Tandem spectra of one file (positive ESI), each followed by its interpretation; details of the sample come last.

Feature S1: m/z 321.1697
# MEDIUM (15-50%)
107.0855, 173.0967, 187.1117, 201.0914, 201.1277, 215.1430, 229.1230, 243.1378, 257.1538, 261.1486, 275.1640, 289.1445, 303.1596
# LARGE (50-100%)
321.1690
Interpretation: Ion C18H25O5+, likely [M+H]+ of C18H24O5; structure open. Confidence 0.85. RT 481 s.
Peaks: m/z 107.0855 C8H11+; m/z 173.0967 C12H13O+; m/z 187.1117 C13H15O+; m/z 201.0914 C13H13O2+; m/z 201.1277 C14H17O+; m/z 215.1430 C15H19O+; m/z 229.1230 C15H17O2+; m/z 243.1378 C16H19O2+; m/z 257.1538 C17H21O2+; m/z 261.1486 C16H21O3+; m/z 275.1640 C17H23O3+; m/z 289.1445 C17H21O4+; m/z 303.1596 C18H23O4+; m/z 321.1690 C18H25O5+ precursor

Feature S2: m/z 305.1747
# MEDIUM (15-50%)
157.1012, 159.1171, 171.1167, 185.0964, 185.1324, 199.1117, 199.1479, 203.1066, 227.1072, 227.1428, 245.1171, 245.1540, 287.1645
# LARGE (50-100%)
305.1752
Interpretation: The ion is C18H25O4+. Confidence 1.00. RT 481 s.
Peaks: m/z 157.1012 C12H13+; m/z 159.1171 C12H15+; m/z 171.1167 C13H15+; m/z 185.0964 C13H13O+; m/z 185.1324 C14H17+; m/z 199.1117 C14H15O+; m/z 199.1479 C15H19+; m/z 203.1066 C13H15O2+; m/z 227.1072 C15H15O2+; m/z 227.1428 C16H19O+; m/z 245.1171 C15H17O3+; m/z 245.1540 C16H21O2+; m/z 287.1645 C18H23O3+; m/z 305.1752 C18H25O4+ precursor

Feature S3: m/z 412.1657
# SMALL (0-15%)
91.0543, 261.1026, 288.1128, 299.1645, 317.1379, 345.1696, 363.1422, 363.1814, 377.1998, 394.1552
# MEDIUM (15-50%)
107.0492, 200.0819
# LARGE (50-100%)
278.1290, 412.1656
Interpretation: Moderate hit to Coelenteramide, c1cccc(Cc2nc(-c3ccc(O)cc3)cnc2NC(=O)Cc2ccc(O)cc2)c1; C25H21N3O3 as [M+H]+. The formula is firmer than the structure. Belongs to Benzene and substituted derivatives. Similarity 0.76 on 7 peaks. RT 482 s.
Peaks: m/z 91.0543 C7H7+; m/z 107.0492 C7H7O+; m/z 200.0819 C11H10N3O+; m/z 261.1026 C17H13N2O+; m/z 278.1290 C17H16N3O+; m/z 288.1128 C18H14N3O+; m/z 394.1552 C25H20N3O2+; m/z 412.1656 C25H22N3O3+ precursor

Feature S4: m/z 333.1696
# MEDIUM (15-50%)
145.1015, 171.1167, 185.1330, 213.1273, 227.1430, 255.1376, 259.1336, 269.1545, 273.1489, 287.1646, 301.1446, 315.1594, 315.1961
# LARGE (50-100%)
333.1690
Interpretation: The ion is C19H25O5+. Confidence 1.00. RT 485 s.
Peaks: m/z 145.1015 C11H13+; m/z 171.1167 C13H15+; m/z 185.1330 C14H17+; m/z 213.1273 C15H17O+; m/z 227.1430 C16H19O+; m/z 255.1376 C17H19O2+; m/z 259.1336 C16H19O3+; m/z 269.1545 C18H21O2+; m/z 273.1489 C17H21O3+; m/z 287.1646 C18H23O3+; m/z 315.1594 C19H23O4+; m/z 333.1690 C19H25O5+ precursor

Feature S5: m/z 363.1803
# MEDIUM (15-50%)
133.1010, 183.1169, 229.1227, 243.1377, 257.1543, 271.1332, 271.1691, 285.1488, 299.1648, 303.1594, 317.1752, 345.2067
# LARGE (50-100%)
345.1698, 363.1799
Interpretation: The ion is C20H27O6+. Confidence 1.00. RT 486 s.
Peaks: m/z 133.1010 C10H13+; m/z 183.1169 C14H15+; m/z 229.1227 C15H17O2+; m/z 243.1377 C16H19O2+; m/z 257.1543 C17H21O2+; m/z 271.1332 C17H19O3+; m/z 271.1691 C18H23O2+; m/z 285.1488 C18H21O3+; m/z 299.1648 C19H23O3+; m/z 303.1594 C18H23O4+; m/z 317.1752 C19H25O4+; m/z 345.1698 C20H25O5+; m/z 363.1799 C20H27O6+ precursor

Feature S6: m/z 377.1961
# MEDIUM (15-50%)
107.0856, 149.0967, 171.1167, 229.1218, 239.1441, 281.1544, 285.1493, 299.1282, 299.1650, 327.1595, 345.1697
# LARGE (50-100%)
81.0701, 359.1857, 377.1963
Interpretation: Ion C21H29O6+, likely [M+H]+ of C21H28O6; structure open. Confidence 0.83. RT 487 s.
Peaks: m/z 81.0701 C6H9+; m/z 107.0856 C8H11+; m/z 149.0967 C10H13O+; m/z 171.1167 C13H15+; m/z 229.1218 C15H17O2+; m/z 239.1441 C17H19O+; m/z 281.1544 C19H21O2+; m/z 285.1493 C18H21O3+; m/z 299.1282 C18H19O4+; m/z 299.1650 C19H23O3+; m/z 327.1595 C20H23O4+; m/z 345.1697 C20H25O5+; m/z 359.1857 C21H27O5+; m/z 377.1963 C21H29O6+ precursor

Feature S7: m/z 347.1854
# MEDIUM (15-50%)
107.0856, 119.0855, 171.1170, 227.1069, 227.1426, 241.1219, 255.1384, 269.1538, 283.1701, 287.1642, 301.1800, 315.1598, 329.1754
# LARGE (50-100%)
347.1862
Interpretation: The ion is C20H27O5+. Confidence 1.00. RT 488 s.
Peaks: m/z 107.0856 C8H11+; m/z 119.0855 C9H11+; m/z 171.1170 C13H15+; m/z 227.1069 C15H15O2+; m/z 227.1426 C16H19O+; m/z 241.1219 C16H17O2+; m/z 255.1384 C17H19O2+; m/z 269.1538 C18H21O2+; m/z 283.1701 C19H23O2+; m/z 287.1642 C18H23O3+; m/z 301.1800 C19H25O3+; m/z 315.1598 C19H23O4+; m/z 329.1754 C20H25O4+; m/z 347.1862 C20H27O5+ precursor

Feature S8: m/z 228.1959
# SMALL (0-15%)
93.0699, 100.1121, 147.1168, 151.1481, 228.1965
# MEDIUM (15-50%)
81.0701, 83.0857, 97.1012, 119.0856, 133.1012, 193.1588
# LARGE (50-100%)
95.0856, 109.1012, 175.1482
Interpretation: The ion is C13H26NO2+. Class: Fatty Acyls. Confidence 1.00. RT 488 s.
Peaks: m/z 81.0701 C6H9+; m/z 83.0857 C6H11+; m/z 93.0699 C7H9+; m/z 95.0856 C7H11+; m/z 97.1012 C7H13+; m/z 100.1121 C6H14N+; m/z 109.1012 C8H13+; m/z 119.0856 C9H11+; m/z 133.1012 C10H13+; m/z 147.1168 C11H15+; m/z 151.1481 C11H19+; m/z 175.1482 C13H19+; m/z 193.1588 C13H21O+; m/z 228.1965 C13H26NO2+ precursor

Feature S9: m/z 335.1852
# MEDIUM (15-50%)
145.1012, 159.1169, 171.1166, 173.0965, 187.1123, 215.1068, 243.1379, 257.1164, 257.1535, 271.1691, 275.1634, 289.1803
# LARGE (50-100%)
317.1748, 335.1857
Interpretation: The ion is C19H27O5+. Confidence 1.00. RT 490 s.
Peaks: m/z 145.1012 C11H13+; m/z 159.1169 C12H15+; m/z 171.1166 C13H15+; m/z 173.0965 C12H13O+; m/z 187.1123 C13H15O+; m/z 215.1068 C14H15O2+; m/z 243.1379 C16H19O2+; m/z 257.1164 C16H17O3+; m/z 257.1535 C17H21O2+; m/z 271.1691 C18H23O2+; m/z 275.1634 C17H23O3+; m/z 289.1803 C18H25O3+; m/z 317.1748 C19H25O4+; m/z 335.1857 C19H27O5+ precursor

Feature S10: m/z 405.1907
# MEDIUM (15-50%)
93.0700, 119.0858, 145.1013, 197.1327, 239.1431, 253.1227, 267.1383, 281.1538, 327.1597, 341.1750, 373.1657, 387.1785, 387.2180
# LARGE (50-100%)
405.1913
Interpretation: Ion C22H29O7+, likely [M+H]+ of C22H28O7; structure open. Confidence 0.83. RT 491 s.
Peaks: m/z 93.0700 C7H9+; m/z 119.0858 C9H11+; m/z 145.1013 C11H13+; m/z 197.1327 C15H17+; m/z 239.1431 C17H19O+; m/z 253.1227 C17H17O2+; m/z 267.1383 C18H19O2+; m/z 281.1538 C19H21O2+; m/z 327.1597 C20H23O4+; m/z 341.1750 C21H25O4+; m/z 373.1657 C21H25O6+; m/z 405.1913 C22H29O7+ precursor

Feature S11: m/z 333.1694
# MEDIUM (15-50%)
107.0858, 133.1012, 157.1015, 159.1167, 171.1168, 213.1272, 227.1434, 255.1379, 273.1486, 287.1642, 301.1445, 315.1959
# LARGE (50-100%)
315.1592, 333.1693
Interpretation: The ion is C19H25O5+. Confidence 1.00. RT 491 s.
Peaks: m/z 107.0858 C8H11+; m/z 133.1012 C10H13+; m/z 157.1015 C12H13+; m/z 159.1167 C12H15+; m/z 171.1168 C13H15+; m/z 213.1272 C15H17O+; m/z 227.1434 C16H19O+; m/z 255.1379 C17H19O2+; m/z 273.1486 C17H21O3+; m/z 287.1642 C18H23O3+; m/z 301.1445 C18H21O4+; m/z 315.1592 C19H23O4+; m/z 333.1693 C19H25O5+ precursor

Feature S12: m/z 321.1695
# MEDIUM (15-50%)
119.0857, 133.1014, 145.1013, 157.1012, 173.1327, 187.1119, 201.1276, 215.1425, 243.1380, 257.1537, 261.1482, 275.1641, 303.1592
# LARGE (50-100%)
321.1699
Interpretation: Ion C18H25O5+, likely [M+H]+ of C18H24O5; structure open. Confidence 0.86. RT 492 s.
Peaks: m/z 119.0857 C9H11+; m/z 133.1014 C10H13+; m/z 145.1013 C11H13+; m/z 157.1012 C12H13+; m/z 173.1327 C13H17+; m/z 187.1119 C13H15O+; m/z 201.1276 C14H17O+; m/z 215.1425 C15H19O+; m/z 243.1380 C16H19O2+; m/z 257.1537 C17H21O2+; m/z 261.1482 C16H21O3+; m/z 275.1641 C17H23O3+; m/z 303.1592 C18H23O4+; m/z 321.1699 C18H25O5+ precursor

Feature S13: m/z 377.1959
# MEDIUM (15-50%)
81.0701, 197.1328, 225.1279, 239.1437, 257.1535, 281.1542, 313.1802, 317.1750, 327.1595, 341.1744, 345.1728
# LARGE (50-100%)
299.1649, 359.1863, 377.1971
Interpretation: The ion is C21H29O6+. Confidence 1.00. RT 493 s.
Peaks: m/z 81.0701 C6H9+; m/z 197.1328 C15H17+; m/z 225.1279 C16H17O+; m/z 239.1437 C17H19O+; m/z 257.1535 C17H21O2+; m/z 281.1542 C19H21O2+; m/z 299.1649 C19H23O3+; m/z 313.1802 C20H25O3+; m/z 317.1750 C19H25O4+; m/z 327.1595 C20H23O4+; m/z 341.1744 C21H25O4+; m/z 359.1863 C21H27O5+; m/z 377.1971 C21H29O6+ precursor

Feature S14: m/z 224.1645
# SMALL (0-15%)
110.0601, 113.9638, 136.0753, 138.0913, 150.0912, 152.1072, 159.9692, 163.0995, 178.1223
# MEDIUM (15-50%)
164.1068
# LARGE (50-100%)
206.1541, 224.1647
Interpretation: Ion C13H22NO2+, likely [M+H]+ of C13H21NO2; structure open. Confidence 0.86. RT 493 s.
Peaks: m/z 110.0601 C6H8NO+; m/z 136.0753 C8H10NO+; m/z 138.0913 C8H12NO+; m/z 150.0912 C9H12NO+; m/z 152.1072 C9H14NO+; m/z 164.1068 C10H14NO+; m/z 178.1223 C11H16NO+; m/z 206.1541 C13H20NO+; m/z 224.1647 C13H22NO2+ precursor

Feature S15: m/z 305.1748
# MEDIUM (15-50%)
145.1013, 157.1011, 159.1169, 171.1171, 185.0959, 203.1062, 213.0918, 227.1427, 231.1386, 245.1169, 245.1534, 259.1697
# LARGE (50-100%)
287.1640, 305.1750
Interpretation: The ion is C18H25O4+. Confidence 1.00. RT 495 s.
Peaks: m/z 145.1013 C11H13+; m/z 157.1011 C12H13+; m/z 159.1169 C12H15+; m/z 171.1171 C13H15+; m/z 185.0959 C13H13O+; m/z 203.1062 C13H15O2+; m/z 227.1427 C16H19O+; m/z 231.1386 C15H19O2+; m/z 245.1169 C15H17O3+; m/z 245.1534 C16H21O2+; m/z 259.1697 C17H23O2+; m/z 287.1640 C18H23O3+; m/z 305.1750 C18H25O4+ precursor

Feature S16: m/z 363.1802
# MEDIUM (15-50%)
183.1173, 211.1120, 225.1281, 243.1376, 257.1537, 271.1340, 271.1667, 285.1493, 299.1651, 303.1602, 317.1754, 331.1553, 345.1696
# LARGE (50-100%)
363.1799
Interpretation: Ion C20H27O6+, likely [M+H]+ of C20H26O6; structure open. Confidence 0.91. RT 498 s.
Peaks: m/z 183.1173 C14H15+; m/z 211.1120 C15H15O+; m/z 225.1281 C16H17O+; m/z 243.1376 C16H19O2+; m/z 257.1537 C17H21O2+; m/z 285.1493 C18H21O3+; m/z 299.1651 C19H23O3+; m/z 303.1602 C18H23O4+; m/z 317.1754 C19H25O4+; m/z 345.1696 C20H25O5+; m/z 363.1799 C20H27O6+ precursor

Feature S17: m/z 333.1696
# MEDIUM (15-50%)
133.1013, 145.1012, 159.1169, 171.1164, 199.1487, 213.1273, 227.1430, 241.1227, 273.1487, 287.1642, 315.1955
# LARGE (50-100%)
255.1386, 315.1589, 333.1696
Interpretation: The ion is C19H25O5+. Confidence 1.00. RT 498 s.
Peaks: m/z 133.1013 C10H13+; m/z 145.1012 C11H13+; m/z 159.1169 C12H15+; m/z 171.1164 C13H15+; m/z 199.1487 C15H19+; m/z 213.1273 C15H17O+; m/z 227.1430 C16H19O+; m/z 241.1227 C16H17O2+; m/z 255.1386 C17H19O2+; m/z 273.1487 C17H21O3+; m/z 287.1642 C18H23O3+; m/z 315.1589 C19H23O4+; m/z 333.1696 C19H25O5+ precursor

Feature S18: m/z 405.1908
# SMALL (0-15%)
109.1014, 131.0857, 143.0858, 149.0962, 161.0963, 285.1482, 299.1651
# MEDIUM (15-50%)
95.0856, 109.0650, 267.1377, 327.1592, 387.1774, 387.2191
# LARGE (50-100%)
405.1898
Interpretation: The ion is C22H29O7+. Confidence 1.00. RT 500 s.
Peaks: m/z 95.0856 C7H11+; m/z 109.0650 C7H9O+; m/z 109.1014 C8H13+; m/z 131.0857 C10H11+; m/z 143.0858 C11H11+; m/z 149.0962 C10H13O+; m/z 161.0963 C11H13O+; m/z 267.1377 C18H19O2+; m/z 285.1482 C18H21O3+; m/z 299.1651 C19H23O3+; m/z 327.1592 C20H23O4+; m/z 405.1898 C22H29O7+ precursor

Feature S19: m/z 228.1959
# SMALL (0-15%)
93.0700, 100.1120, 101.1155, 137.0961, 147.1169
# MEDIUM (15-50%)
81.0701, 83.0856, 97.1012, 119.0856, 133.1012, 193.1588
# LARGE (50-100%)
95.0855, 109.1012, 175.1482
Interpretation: The ion is C13H26NO2+. Class: Fatty Acyls. Confidence 1.00. RT 500 s.
Peaks: m/z 81.0701 C6H9+; m/z 83.0856 C6H11+; m/z 93.0700 C7H9+; m/z 95.0855 C7H11+; m/z 97.1012 C7H13+; m/z 100.1120 C6H14N+; m/z 109.1012 C8H13+; m/z 119.0856 C9H11+; m/z 133.1012 C10H13+; m/z 147.1169 C11H15+; m/z 175.1482 C13H19+; m/z 193.1588 C13H21O+

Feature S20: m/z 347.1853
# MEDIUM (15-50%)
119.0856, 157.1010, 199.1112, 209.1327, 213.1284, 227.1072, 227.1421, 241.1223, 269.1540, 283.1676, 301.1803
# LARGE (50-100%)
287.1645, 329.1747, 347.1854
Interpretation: The ion is C20H27O5+. Confidence 0.99. RT 500 s.
Peaks: m/z 119.0856 C9H11+; m/z 157.1010 C12H13+; m/z 199.1112 C14H15O+; m/z 209.1327 C16H17+; m/z 213.1284 C15H17O+; m/z 227.1072 C15H15O2+; m/z 241.1223 C16H17O2+; m/z 269.1540 C18H21O2+; m/z 287.1645 C18H23O3+; m/z 301.1803 C19H25O3+; m/z 329.1747 C20H25O4+; m/z 347.1854 C20H27O5+ precursor

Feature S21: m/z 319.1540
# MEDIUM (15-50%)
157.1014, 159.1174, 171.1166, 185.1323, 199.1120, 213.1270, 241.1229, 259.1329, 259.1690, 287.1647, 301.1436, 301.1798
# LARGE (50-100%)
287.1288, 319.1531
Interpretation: The ion is C18H23O5+. Confidence 0.98. RT 501 s.
Peaks: m/z 157.1014 C12H13+; m/z 159.1174 C12H15+; m/z 171.1166 C13H15+; m/z 185.1323 C14H17+; m/z 199.1120 C14H15O+; m/z 213.1270 C15H17O+; m/z 241.1229 C16H17O2+; m/z 259.1329 C16H19O3+; m/z 287.1288 C17H19O4+; m/z 301.1436 C18H21O4+; m/z 319.1531 C18H23O5+ precursor

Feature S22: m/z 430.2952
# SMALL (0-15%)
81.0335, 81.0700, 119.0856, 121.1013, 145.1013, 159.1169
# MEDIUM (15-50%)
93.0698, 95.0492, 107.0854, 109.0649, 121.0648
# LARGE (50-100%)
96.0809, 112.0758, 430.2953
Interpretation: The ion is C26H40NO4+. Confidence 1.00. RT 502 s.
Peaks: m/z 81.0335 C5H5O+; m/z 81.0700 C6H9+; m/z 93.0698 C7H9+; m/z 95.0492 C6H7O+; m/z 96.0809 C6H10N+; m/z 107.0854 C8H11+; m/z 109.0649 C7H9O+; m/z 112.0758 C6H10NO+; m/z 119.0856 C9H11+; m/z 121.0648 C8H9O+; m/z 121.1013 C9H13+; m/z 145.1013 C11H13+; m/z 159.1169 C12H15+; m/z 430.2953 C26H40NO4+ precursor

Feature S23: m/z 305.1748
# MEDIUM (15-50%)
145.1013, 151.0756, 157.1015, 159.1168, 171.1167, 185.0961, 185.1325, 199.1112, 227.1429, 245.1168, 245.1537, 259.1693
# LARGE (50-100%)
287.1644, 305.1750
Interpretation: The ion is C18H25O4+. Confidence 1.00. RT 503 s.
Peaks: m/z 145.1013 C11H13+; m/z 151.0756 C9H11O2+; m/z 157.1015 C12H13+; m/z 159.1168 C12H15+; m/z 171.1167 C13H15+; m/z 185.0961 C13H13O+; m/z 185.1325 C14H17+; m/z 199.1112 C14H15O+; m/z 227.1429 C16H19O+; m/z 245.1168 C15H17O3+; m/z 245.1537 C16H21O2+; m/z 259.1693 C17H23O2+; m/z 287.1644 C18H23O3+; m/z 305.1750 C18H25O4+ precursor

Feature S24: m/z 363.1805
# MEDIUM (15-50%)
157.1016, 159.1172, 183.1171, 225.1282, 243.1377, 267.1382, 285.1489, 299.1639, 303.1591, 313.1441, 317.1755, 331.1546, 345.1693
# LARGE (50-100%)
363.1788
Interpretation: Ion C20H27O6+, likely [M+H]+ of C20H26O6; structure open. Confidence 0.87. RT 504 s.
Peaks: m/z 157.1016 C12H13+; m/z 159.1172 C12H15+; m/z 183.1171 C14H15+; m/z 225.1282 C16H17O+; m/z 243.1377 C16H19O2+; m/z 267.1382 C18H19O2+; m/z 285.1489 C18H21O3+; m/z 299.1639 C19H23O3+; m/z 303.1591 C18H23O4+; m/z 313.1441 C19H21O4+; m/z 317.1755 C19H25O4+; m/z 331.1546 C19H23O5+; m/z 345.1693 C20H25O5+; m/z 363.1788 C20H27O6+ precursor

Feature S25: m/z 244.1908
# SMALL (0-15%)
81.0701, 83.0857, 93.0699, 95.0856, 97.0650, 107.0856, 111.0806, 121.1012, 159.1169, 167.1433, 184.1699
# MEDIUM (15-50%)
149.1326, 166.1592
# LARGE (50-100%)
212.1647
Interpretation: Ion C13H26NO3+, likely [M+H]+ of C13H25NO3; structure open. Class: Fatty Acyls. Confidence 1.00. RT 505 s.
Peaks: m/z 81.0701 C6H9+; m/z 83.0857 C6H11+; m/z 93.0699 C7H9+; m/z 95.0856 C7H11+; m/z 97.0650 C6H9O+; m/z 107.0856 C8H11+; m/z 111.0806 C7H11O+; m/z 121.1012 C9H13+; m/z 149.1326 C11H17+; m/z 159.1169 C12H15+; m/z 166.1592 C11H20N+; m/z 167.1433 C11H19O+; m/z 184.1699 C11H22NO+; m/z 212.1647 C12H22NO2+

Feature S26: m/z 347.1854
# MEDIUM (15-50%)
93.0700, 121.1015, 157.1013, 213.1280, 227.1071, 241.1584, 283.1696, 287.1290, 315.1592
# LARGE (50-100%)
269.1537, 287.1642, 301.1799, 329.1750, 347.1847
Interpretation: The ion is C20H27O5+. Confidence 1.00. RT 508 s.
Peaks: m/z 93.0700 C7H9+; m/z 121.1015 C9H13+; m/z 157.1013 C12H13+; m/z 213.1280 C15H17O+; m/z 227.1071 C15H15O2+; m/z 241.1584 C17H21O+; m/z 269.1537 C18H21O2+; m/z 283.1696 C19H23O2+; m/z 287.1642 C18H23O3+; m/z 301.1799 C19H25O3+; m/z 315.1592 C19H23O4+; m/z 329.1750 C20H25O4+; m/z 347.1847 C20H27O5+ precursor

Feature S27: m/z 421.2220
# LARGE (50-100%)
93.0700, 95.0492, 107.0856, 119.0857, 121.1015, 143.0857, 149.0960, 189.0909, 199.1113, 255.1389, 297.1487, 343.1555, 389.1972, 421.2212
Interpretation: The ion is C23H33O7+. Confidence 0.98. RT 509 s.
Peaks: m/z 93.0700 C7H9+; m/z 95.0492 C6H7O+; m/z 107.0856 C8H11+; m/z 119.0857 C9H11+; m/z 121.1015 C9H13+; m/z 143.0857 C11H11+; m/z 149.0960 C10H13O+; m/z 189.0909 C12H13O2+; m/z 199.1113 C14H15O+; m/z 255.1389 C17H19O2+; m/z 389.1972 C22H29O6+; m/z 421.2212 C23H33O7+ precursor

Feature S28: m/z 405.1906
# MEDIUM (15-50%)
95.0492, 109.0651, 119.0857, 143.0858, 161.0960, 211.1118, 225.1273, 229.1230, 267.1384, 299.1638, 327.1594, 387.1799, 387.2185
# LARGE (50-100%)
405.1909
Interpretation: Ion C22H29O7+, likely [M+H]+ of C22H28O7; structure open. Confidence 0.82. RT 511 s.
Peaks: m/z 95.0492 C6H7O+; m/z 109.0651 C7H9O+; m/z 119.0857 C9H11+; m/z 143.0858 C11H11+; m/z 161.0960 C11H13O+; m/z 211.1118 C15H15O+; m/z 225.1273 C16H17O+; m/z 229.1230 C15H17O2+; m/z 267.1384 C18H19O2+; m/z 299.1638 C19H23O3+; m/z 327.1594 C20H23O4+; m/z 387.1799 C22H27O6+; m/z 405.1909 C22H29O7+ precursor

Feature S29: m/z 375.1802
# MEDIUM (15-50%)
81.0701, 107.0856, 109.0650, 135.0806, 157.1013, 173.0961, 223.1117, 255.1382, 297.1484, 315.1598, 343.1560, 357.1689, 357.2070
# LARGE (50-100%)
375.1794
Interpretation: The ion is C21H27O6+. Confidence 1.00. RT 512 s.
Peaks: m/z 81.0701 C6H9+; m/z 107.0856 C8H11+; m/z 109.0650 C7H9O+; m/z 135.0806 C9H11O+; m/z 157.1013 C12H13+; m/z 173.0961 C12H13O+; m/z 223.1117 C16H15O+; m/z 255.1382 C17H19O2+; m/z 297.1484 C19H21O3+; m/z 315.1598 C19H23O4+; m/z 357.1689 C21H25O5+; m/z 375.1794 C21H27O6+ precursor

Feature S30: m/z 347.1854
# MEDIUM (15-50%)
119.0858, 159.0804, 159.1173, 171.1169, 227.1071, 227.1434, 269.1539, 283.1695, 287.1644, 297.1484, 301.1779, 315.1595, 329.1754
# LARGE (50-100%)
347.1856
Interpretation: The ion is C20H27O5+. Confidence 1.00. RT 514 s.
Peaks: m/z 119.0858 C9H11+; m/z 159.0804 C11H11O+; m/z 159.1173 C12H15+; m/z 171.1169 C13H15+; m/z 227.1071 C15H15O2+; m/z 227.1434 C16H19O+; m/z 269.1539 C18H21O2+; m/z 283.1695 C19H23O2+; m/z 287.1644 C18H23O3+; m/z 297.1484 C19H21O3+; m/z 315.1595 C19H23O4+; m/z 329.1754 C20H25O4+; m/z 347.1856 C20H27O5+ precursor

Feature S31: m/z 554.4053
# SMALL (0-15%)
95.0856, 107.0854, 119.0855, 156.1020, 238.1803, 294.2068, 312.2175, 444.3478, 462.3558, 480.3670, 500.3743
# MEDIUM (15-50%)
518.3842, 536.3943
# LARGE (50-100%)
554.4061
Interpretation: Ion C31H56NO7+, likely [M+H]+ of C31H55NO7; structure open. Confidence 0.87. RT 515 s.
Peaks: m/z 95.0856 C7H11+; m/z 107.0854 C8H11+; m/z 119.0855 C9H11+; m/z 156.1020 C8H14NO2+; m/z 238.1803 C14H24NO2+; m/z 294.2068 C17H28NO3+; m/z 312.2175 C17H30NO4+; m/z 444.3478 C28H46NO3+; m/z 480.3670 C28H50NO5+; m/z 500.3743 C31H50NO4+; m/z 518.3842 C31H52NO5+; m/z 536.3943 C31H54NO6+; m/z 554.4061 C31H56NO7+ precursor

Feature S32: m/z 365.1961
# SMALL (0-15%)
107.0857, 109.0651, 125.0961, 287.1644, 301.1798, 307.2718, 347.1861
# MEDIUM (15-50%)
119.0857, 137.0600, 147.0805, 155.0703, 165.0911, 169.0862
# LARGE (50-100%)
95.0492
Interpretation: The ion is C20H29O6+. Confidence 1.00. RT 516 s.
Peaks: m/z 95.0492 C6H7O+; m/z 107.0857 C8H11+; m/z 109.0651 C7H9O+; m/z 119.0857 C9H11+; m/z 125.0961 C8H13O+; m/z 137.0600 C8H9O2+; m/z 147.0805 C10H11O+; m/z 155.0703 C8H11O3+; m/z 165.0911 C10H13O2+; m/z 169.0862 C9H13O3+; m/z 287.1644 C18H23O3+; m/z 301.1798 C19H25O3+; m/z 347.1861 C20H27O5+

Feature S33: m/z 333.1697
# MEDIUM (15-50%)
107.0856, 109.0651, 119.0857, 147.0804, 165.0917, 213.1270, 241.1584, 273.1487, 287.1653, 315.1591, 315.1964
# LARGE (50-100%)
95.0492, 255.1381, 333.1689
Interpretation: The ion is C19H25O5+. Confidence 0.99. RT 516 s.
Peaks: m/z 95.0492 C6H7O+; m/z 107.0856 C8H11+; m/z 109.0651 C7H9O+; m/z 119.0857 C9H11+; m/z 147.0804 C10H11O+; m/z 165.0917 C10H13O2+; m/z 213.1270 C15H17O+; m/z 241.1584 C17H21O+; m/z 255.1381 C17H19O2+; m/z 273.1487 C17H21O3+; m/z 287.1653 C18H23O3+; m/z 315.1591 C19H23O4+; m/z 333.1689 C19H25O5+ precursor

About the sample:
Source given for the study: environmental samples
Instrument: Q Exactive
Sample: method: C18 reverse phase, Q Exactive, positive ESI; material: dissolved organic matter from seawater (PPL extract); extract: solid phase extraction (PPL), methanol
Title: Lab ETNP 2017 and 2018
Accession: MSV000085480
